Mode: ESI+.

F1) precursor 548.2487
57.0705  56 C4H9+
71.0860  102 C5H11+
73.0288  42 C3H5O2+
85.1015  55 C6H13+
87.0443  74 C4H7O2+
89.0599  255 C4H9O2+
105.0337  404 C7H5O+
113.0599  56 C6H9O2+
121.0648  57 C8H9O+
133.0861  130
149.0600  680 C9H9O2+
150.0633  66
163.0757  999 C10H11O2+
164.0790  98
177.1126  46 C8H17O4+
193.0862  95 C11H13O3+
351.1445  89 C18H23O7+
ID: Likely formula C28H34O10 ([M+NH4]+, ion C28H38NO10+). Class: Benzene and substituted derivatives. It comes off at 257 s.

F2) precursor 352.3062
57.0704  402 C4H9+
67.0546  107 C5H7+
69.0703  132 C5H9+
71.0859  441 C5H11+
81.0702  173 C6H9+
83.0858  146 C6H11+
85.1014  473 C6H13+
89.0599  999
95.0858  167 C7H11+
107.0856  111 C8H11+
109.1014  154 C8H13+
133.0861  456
133.1011  101
151.1120  104 C10H15O+
177.1124  122
195.1229  551 C8H19O5+
237.1095  125
335.2796  524 C18H39O5+ (NH3 lost)
ID: Likely formula C18H38O5 ([M+NH4]+, ion C18H42NO5+). Class: Organooxygen compounds. It comes off at 242 s.
Candidates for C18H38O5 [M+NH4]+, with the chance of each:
- 43% 2-[2-[2-(2-decoxyethoxy)ethoxy]ethoxy]ethanol, CCCCCCCCCCOCCOCCOCCOCCO
- 6% 2-[2-[2-[2-(8-methylnonoxy)ethoxy]ethoxy]ethoxy]ethanol, CC(C)CCCCCCCOCCOCCOCCOCCO
- 51% none of these

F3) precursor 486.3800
57.0704  126 C4H9+
69.0703  155 C5H9+
71.0860  91 C5H11+
81.0701  130 C6H9+
83.0858  185 C6H11+
89.0599  95
95.0856  152 C7H11+
97.1013  275 C7H13+
107.0856  91 C8H11+
109.1013  101 C8H13+
111.1169  108 C8H15+
121.1013  74 C9H13+
125.0962  192 C8H13O+
171.1018  221 C9H15O3+
189.1123  999 C9H17O4+
190.1158  81
245.2266  127 C18H29+
263.2370  126 C18H31O+
ID: Likely formula C27H48O6 ([M+NH4]+, ion C27H52NO6+). It comes off at 297 s.

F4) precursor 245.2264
55.0548  138 C4H7+
57.0704  156 C4H9+
69.0703  182 C5H9+
81.0701  232 C6H9+
91.0543  158 C7H7+
93.0703  142 C7H9+
95.0856  272 C7H11+
97.1013  140 C7H13+
105.0699  181 C8H9+
107.0857  191 C8H11+
109.1013  141 C8H13+
119.0856  266 C9H11+
121.1012  170 C9H13+
133.1012  349
147.1169  217 C11H15+ (C7H14 lost)
161.1327  251 C12H17+ (C6H12 lost)
175.1482  164 C13H19+ (C5H10 lost)
245.2265  999 C18H29+ precursor
ID: The ion is C18H29+. It comes off at 237 s.

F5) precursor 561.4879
55.0548  113 C4H7+
57.0704  187 C4H9+
67.0547  395 C5H7+
69.0703  236 C5H9+
71.0859  150 C5H11+
81.0701  610 C6H9+
83.0857  248 C6H11+
89.0598  162
93.0700  133 C7H9+
95.0857  614 C7H11+
97.1013  207 C7H13+
107.0856  128 C8H11+
109.1013  314 C8H13+
121.1013  163 C9H13+
123.1170  163 C9H15+
135.1169  131 C10H15+
307.2628  109 C20H35O2+
561.4879  999 C36H65O4+ precursor
ID: The ion is C36H65O4+. It comes off at 259 s.

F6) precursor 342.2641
60.0813  84 C3H10N+
81.0701  51 C6H9+
83.0857  41 C6H11+
85.0286  999 C4H5O2+
86.0319  45
95.0856  59 C7H11+
97.1014  47 C7H13+
105.0336  342 C7H5O+
107.0856  41 C8H11+
109.1013  44 C8H13+
157.0498  49 C7H9O4+
163.0756  488 C10H11O2+
181.1588  62 C12H21O+
283.1901  152 C16H27O4+ (C3H9N lost)
342.2644  438 C19H36NO4+ precursor
ID: [M+H]+ of CAR 12:1, C19H35NO4 (rule-based lipid annotation). The chain is known only by its carbons and double bonds. It comes off at 199 s.

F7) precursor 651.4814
89.0598  49
335.2207  46
337.1047  341
337.2349  999 C18H34NaO4+
338.1085  68
338.2384  200
ID: The ion is C36H68NaO8+. It comes off at 237 s.

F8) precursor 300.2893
55.0548  92 C4H7+
57.0704  253 C4H9+
69.0703  324 C5H9+
71.0859  172 C5H11+
81.0701  153 C6H9+
83.0858  315 C6H11+
85.1015  77 C6H13+
89.0599  999
95.0857  152 C7H11+
97.1013  299 C7H13+
109.1013  99 C8H13+
111.1170  169 C8H15+
121.1010  69 C9H13+
133.0861  522
177.1124  130
282.2784  85 C18H36NO+ (H2O lost)
283.1751  373
300.2896  419 C18H38NO2+ precursor
ID: The ion is C18H38NO2+. It comes off at 303 s.

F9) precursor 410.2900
60.0813  204 C3H10N+
67.0547  205 C5H7+
69.0703  135 C5H9+
81.0702  125 C6H9+
85.0286  691 C4H5O2+
89.0599  110
91.0544  98 C7H7+
95.0857  121 C7H11+
107.0857  121 C8H11+
109.1013  254 C8H13+
111.1170  109 C8H15+
119.0857  227 C9H11+
133.1013  201
144.1021  94 C7H14NO2+
145.0498  94 C6H9O4+
189.1640  282 C14H21+
195.1230  114 C8H19O5+
410.2910  999 C23H40NO5+ precursor
ID: acylcarnitine; CAR 16:3;O; C23H39NO5; [M+H]+. It comes off at 204 s.

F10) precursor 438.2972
57.0705  104
69.0704  72
71.0860  66
81.0702  106 C6H9+
83.0859  81 C6H11+
84.0811  97 C5H10N+
89.0600  73
95.0856  148 C7H11+
109.1012  93
155.0107  188 C3H8O5P+
227.2010  287
266.2844  999 C18H36N+
267.2881  209
284.2948  490 C18H38NO+
285.2978  97
420.2877  194 C21H43NO5P+ (H2O lost)
421.2914  79
438.2976  340 C21H45NO6P+ precursor
ID: [M+H]+ of C21H44NO6P. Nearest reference: LPE O-16:1; the fit is partial. Compound class: ether lysophosphatidylethanolamine. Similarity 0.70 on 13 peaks. It comes off at 250 s.

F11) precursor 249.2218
57.0704  802 C4H9+
67.0547  255 C5H7+
71.0860  760 C5H11+
81.0702  784 C6H9+
91.0545  404 C7H7+
93.0701  999 C7H9+
95.0858  245 C7H11+
109.1015  225 C8H13+
119.0858  439 C9H11+
123.1169  229 C9H15+
124.0873  383
125.0905  231
127.1122  209 C8H15O+
133.1014  243
141.1276  827 C9H17O+
231.1744  121
231.2107  345 C17H27+ (H2O lost)
249.2213  525 C17H29O+ precursor
ID: The ion is C17H29O+. It comes off at 229 s.

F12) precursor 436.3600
57.0705  193 C4H9+
69.0703  316 C5H9+
71.0860  142 C5H11+
83.0858  174 C6H11+
85.1014  141 C6H13+
89.0599  999
95.0857  69 C7H11+
97.1014  308 C7H13+
109.1014  79 C8H13+
111.1170  368 C8H15+
125.1327  217 C9H17+
133.0861  680
140.0684  172
177.1124  134
239.1492  484 C10H23O6+
241.2166  207
419.3376  262 C23H47O6+ (NH3 lost)
420.3413  80
ID: Likely formula C23H46O6 ([M+NH4]+, ion C23H50NO6+). Class: Organooxygen compounds. It comes off at 271 s.
Candidates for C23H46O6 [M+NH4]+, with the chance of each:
- 7% CCCCCCCCCCCC1COCCOCCOCCOCCOCCO1 (in silico)
- 5% CCCCCCCCCCCC=COCCOCCOCCOCCOCCO (in silico)
- 88% none of these

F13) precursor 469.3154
81.0701  145 C6H9+
83.0858  418 C6H11+
89.0599  191
95.0857  313 C7H11+
111.0806  248 C7H11O+
123.0806  520 C8H11O+
157.0863  141 C8H13O3+
163.0755  153 C10H11O2+
175.0971  220 C8H15O4+
387.2896  247 C25H39O3+ (CH6O4 lost)
397.2739  177 C26H37O3+ (H8O4 lost)
405.3007  186 C25H41O4+ (CH2O2 + H2O lost)
415.2845  550 C26H39O4+ (3 H2O lost)
416.2884  186
433.2953  999 C26H41O5+ (2 H2O lost)
434.2987  334
451.3060  766 C26H43O6+ (H2O lost)
452.3087  261
ID: Precursor ion composition C26H45O7+; no structure assigned. It comes off at 230 s.

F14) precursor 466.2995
81.0702  183 C6H9+
93.0701  111 C7H9+
95.0857  197 C7H11+
107.0858  155 C8H11+
109.1014  150 C8H13+
121.1013  139 C9H13+
126.0221  999 C2H8NO3S+
133.1012  98
135.1169  160 C10H15+
145.1015  73 C11H13+
147.1171  111 C11H15+
149.1327  125 C11H17+
163.1485  78 C12H19+
177.1274  76 C12H17O+
208.0645  81 C7H14NO4S+
323.2740  131 C24H35+
341.2842  156 C24H37O+
466.3012  317 C26H44NO4S+ precursor
ID: The ion is C26H44NO4S+. Class: Steroids and steroid derivatives. It comes off at 201 s.

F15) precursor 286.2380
57.0705  704 C4H9+
67.0546  205 C5H7+
69.0704  222 C5H9+
71.0859  629 C5H11+
81.0702  581 C6H9+
85.1013  279 C6H13+
93.0701  225 C7H9+
95.0857  624 C7H11+
97.0648  258 C6H9O+
107.0857  252 C8H11+
109.1013  250 C8H13+
127.1118  420 C8H15O+
155.1432  344 C10H19O+
231.2108  179
233.1902  273 C16H25O+ (2 H2O + NH3 lost)
251.2008  999 C16H27O2+ (H2O + NH3 lost)
252.2042  221
269.2123  279 C16H29O3+ (NH3 lost)
ID: Ion formula probably C16H32NO3+. It comes off at 249 s.

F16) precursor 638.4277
84.0446  236 C4H6NO+
126.0551  951 C6H8NO2+
127.0586  56
138.0551  285 C7H8NO2+
144.0658  59 C6H10NO3+
168.0657  119 C8H10NO3+
186.0763  111 C8H12NO4+
204.0870  999 C8H14NO5+
205.0904  98
ID: The ion is C35H60NO9+. It comes off at 202 s.

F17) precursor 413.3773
57.0704  310 C4H9+
69.0703  392 C5H9+
71.0859  313 C5H11+
81.0701  528 C6H9+
95.0856  540 C7H11+
105.0700  447 C8H9+
109.1013  399 C8H13+
133.1013  380
145.1013  310 C11H13+
147.1169  352 C11H15+
159.1170  851 C12H15+
161.1327  368 C12H17+
173.1327  361 C13H17+
213.1640  356 C16H21+
255.2106  287 C19H27+
395.3681  999 C29H47+ (H2O lost)
396.3715  374
413.3796  528 C29H49O+ precursor
ID: The ion is C29H49O+. Class: Steroids and steroid derivatives. It comes off at 288 s.

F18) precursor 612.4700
57.0705  508 C4H9+
69.0703  80 C5H9+
71.0859  541 C5H11+
73.0651  63 C4H9O+
81.0701  88 C6H9+
83.0856  78 C6H11+
85.1014  307 C6H13+
87.0443  671 C4H7O2+
89.0599  999 C4H9O2+
95.0856  93 C7H11+
97.1013  81 C7H13+
99.0442  56 C5H7O2+
103.0392  110
109.1016  74 C8H13+
117.0911  56 C6H13O2+
131.0704  109 C6H11O3+
133.0860  563
177.1123  166 C8H17O4+
ID: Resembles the [M+NH4]+ spectrum of Polidocanol (CCCCCCCCCCCCOCCOCCOCCOCCOCCOCCOCCOCCOCCO, m/z 600.4681); the precursor differs by +C. 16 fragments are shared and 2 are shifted. So [M+NH4]+ of C31H62O10. The formula is firmer than the structure. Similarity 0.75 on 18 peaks. It comes off at 296 s.

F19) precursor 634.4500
57.0704  165 C4H9+
60.0449  54
71.0859  338 C5H11+
85.1014  206 C6H13+
87.0443  188 C4H7O2+
89.0599  999 C4H9O2+
121.0649  168 C8H9O+
131.0704  78 C6H11O3+
133.0860  615
147.0806  101 C10H11O+
149.0964  46 C10H13O+
165.0913  106 C10H13O2+
177.1124  154 C8H17O4+
209.1176  41 C12H17O3+
247.2057  160 C17H27O+
291.2316  224 C19H31O2+
328.3210  55 C20H42NO2+
335.2571  43 C21H35O3+
ID: The ion is C33H64NO10+. It comes off at 268 s.

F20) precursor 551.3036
69.0704  128 C5H9+
81.0702  151 C6H9+
89.0600  158
93.0701  102 C7H9+
95.0857  266 C7H11+
107.0858  186 C8H11+
109.1014  133 C8H13+
119.0858  180 C9H11+
121.1013  186 C9H13+
133.0861  105
135.1171  192 C10H15+
149.0963  178 C10H13O+
161.1328  114 C12H17+
173.1326  170 C13H17+
175.1483  129 C13H19+
189.1639  310 C14H21+
217.1588  142 C15H21O+
551.3036  999 C30H47O7S+ precursor
ID: Likely formula C30H46O7S ([M+H]+, ion C30H47O7S+). Class: Prenol lipids. It comes off at 220 s.
Candidates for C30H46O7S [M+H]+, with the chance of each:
- 19% CC1(C(=O)O)CCC2(C)CCC3(C)C(=CC(=O)C4C5(C)CCC(OS(=O)(=O)O)C(C)(C)C5CCC43C)C2C1 (in silico)
- 81% none of these

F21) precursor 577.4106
81.0701  164 C6H9+
397.3470  999 C28H45O+
398.3503  287
415.3573  56 C28H47O2+
ID: Likely formula C34H56O7 ([M+H]+, ion C34H57O7+). Class: Steroids and steroid derivatives. It comes off at 293 s.
Candidates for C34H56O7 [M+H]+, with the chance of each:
- 11% CC(C)C(C)CCC(C)C1CCC2C3C(=O)C=C4CC(OC5OC(CO)C(O)C(O)C5O)CCC4(C)C3CCC12C (in silico)
- 4% CC(C)C(C)CCC(C)C1CCC2C3CC=C4CC(OC5OC(CO)C(O)C(O)C5O)CCC4(C)C3C(=O)CC12C
- 85% none of these

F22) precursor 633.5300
57.0704  346 C4H9+
69.0703  668 C5H9+
71.0859  273 C5H11+
81.0701  462 C6H9+
83.0858  736 C6H11+
95.0857  508 C7H11+
97.1013  827 C7H13+
109.1013  406 C8H13+
111.1169  485 C8H15+
121.1012  248 C9H13+
123.1170  245 C9H15+
133.1012  250
147.1171  262 C11H15+
161.1327  261 C12H17+
245.2265  658 C18H29+
263.2369  819 C18H31O+
281.2473  999 C18H33O2+
299.2577  695 C18H35O3+
ID: The ion is C36H73O8+. Class: Fatty Acyls. It comes off at 232 s.

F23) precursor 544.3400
59.0498  74 C3H7O+
67.0547  67 C5H7+
81.0700  68 C6H9+
86.0967  220 C5H12N+
89.0599  191
93.0699  80 C7H9+
95.0857  67 C7H11+
99.0444  68 C5H7O2+
104.1072  849 C5H14NO+
107.0856  93 C8H11+
109.1014  80 C8H13+
125.0002  65 C2H6O4P+
125.0961  74 C8H13O+
133.0859  110
184.0736  999 C5H15NO4P+
199.1693  108 C12H23O2+
200.1728  83
544.3445  113 C28H51NO7P+ precursor
ID: lysophosphatidylcholine; LPC 20:4; C28H50NO7P; [M+H]+. Double-bond position and branching are not determined. It comes off at 237 s.

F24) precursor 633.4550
57.0704  90 C4H9+
71.0858  65 C5H11+
81.0702  42 C6H9+
85.1014  60 C6H13+
87.0442  18 C4H7O2+
89.0599  215 C4H9O2+
93.0702  19 C7H9+
95.0492  17 C6H7O+
95.0857  46 C7H11+
97.1012  17 C7H13+
109.1010  27 C8H13+
121.0648  17 C8H9O+
124.0758  18
133.0860  94
142.0867  36
333.2816  17 C22H37O2+
335.2200  17
633.4565  999 C32H66NaO10+ precursor
ID: Likely formula C32H66O10 ([M+Na]+, ion C32H66NaO10+). Class: Organooxygen compounds. This ion alone may not settle the call. It comes off at 295 s.

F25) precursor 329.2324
67.0547  236 C5H7+
81.0702  362 C6H9+
89.0599  147
93.0700  308 C7H9+
95.0857  339 C7H11+
99.0442  129
107.0856  145 C8H11+
109.1014  332 C8H13+
121.1013  144 C9H13+
123.1169  202 C9H15+
125.0962  147 C8H13O+
135.1169  114 C10H15+
247.2058  165 C17H27O+ (CH6O4 lost)
265.2162  999 C17H29O2+ (CH2O2 + H2O lost)
266.2198  198
275.2003  211 C18H27O2+ (3 H2O lost)
277.2160  193
293.2108  394 C18H29O3+ (2 H2O lost)
ID: Level 3: related to the [M+H]+ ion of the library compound, O=C(O)CCCCCCCCCCC(=O)CCCCC(=O)O, with +CH2 (+14.0157 Da). 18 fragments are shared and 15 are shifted. So [M+H]+ of C18H32O5. The scaffold is a hypothesis. It comes off at 210 s.

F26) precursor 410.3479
55.0548  92 C4H7+
57.0704  215 C4H9+
69.0703  394 C5H9+
71.0860  112 C5H11+
81.0702  163 C6H9+
83.0858  252 C6H11+
89.0599  999
95.0857  128 C7H11+
97.1014  321 C7H13+
109.1014  112 C8H13+
111.1169  316 C8H15+
119.0858  91 C9H11+
125.1327  145 C9H17+
133.0861  435
177.1125  187
189.1640  103 C14H21+
195.1229  801 C8H19O5+
375.3108  372 C21H43O5+ (H2O + NH3 lost)
ID: Likely formula C21H44O6 ([M+NH4]+, ion C21H48NO6+). It comes off at 214 s.

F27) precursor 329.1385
57.0704  158 C4H9+
67.0547  77 C5H7+
81.0701  112 C6H9+
95.0857  87 C7H11+
105.0336  133 C7H5O+
109.1013  87 C8H13+
119.0493  376 C8H7O+
125.0962  121 C8H13O+
127.1118  86 C8H15O+
141.1275  113
149.0600  763 C9H9O2+
155.1068  114 C9H15O2+
163.0756  999 C10H11O2+
164.0790  116
169.1224  125
249.2214  151
277.2160  153
295.2264  156
ID: Likely formula C19H20O5 ([M+H]+, ion C19H21O5+). It comes off at 245 s.
Candidates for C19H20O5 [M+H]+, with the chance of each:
- 18% 2-(2-benzoyloxyethoxy)ethyl 4-methylbenzoate, Cc1ccc(C(=O)OCCOCCOC(=O)c2ccccc2)cc1
- 82% none of these

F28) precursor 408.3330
57.0704  826 C4H9+
59.0497  444 C3H7O+
69.0703  76 C5H9+
71.0859  827 C5H11+
77.0601  175 C3H9O2+
85.1014  554 C6H13+
87.0442  702 C4H7O2+
89.0599  552
103.0391  977 C4H7O3+
103.0754  321 C5H11O2+
107.0704  115 C4H11O3+
133.0860  216
147.1017  253 C7H15O3+
163.0967  999 C7H15O4+
191.0915  337 C8H15O5+
195.1230  99 C8H19O5+
209.1022  513 C8H17O6+
391.3006  108
ID: Likely formula C21H42O6 ([M+NH4]+, ion C21H46NO6+). Class: Carboxylic acids and derivatives. It comes off at 283 s.
Candidates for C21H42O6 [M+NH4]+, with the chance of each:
- 30% 2-[2-[2-(2-tridecoxyethoxy)ethoxy]ethoxy]acetic acid, CCCCCCCCCCCCCOCCOCCOCCOCC(=O)O
- 70% none of these

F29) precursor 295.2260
67.0532  330 C5H7+
69.0688  269 C5H9+
71.0844  435
81.0686  477
83.0842  252
93.0684  425
95.0840  430
97.0997  245
99.0789  310
107.0839  342
109.0996  370
121.0996  317
125.0945  285
135.1169  354 C10H15+
151.1120  291 C10H15O+
179.1432  442 C12H19O+
277.2160  999 C18H29O2+ (H2O lost)
295.2267  507 C18H31O3+ precursor
ID: C18H30O3, seen as [M+H]+: FA 18:3;O. Class: fatty acid. It comes off at 256 s.

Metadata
Species: Homo sapiens
Instrument: Q Exactive
Study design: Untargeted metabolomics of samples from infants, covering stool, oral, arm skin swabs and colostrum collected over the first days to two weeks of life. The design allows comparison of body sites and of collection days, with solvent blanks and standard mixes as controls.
This injection: extract: ethanol-water (9:1); method: C18 reverse phase, positive ESI, Q Exactive; material: feces; time: day 4
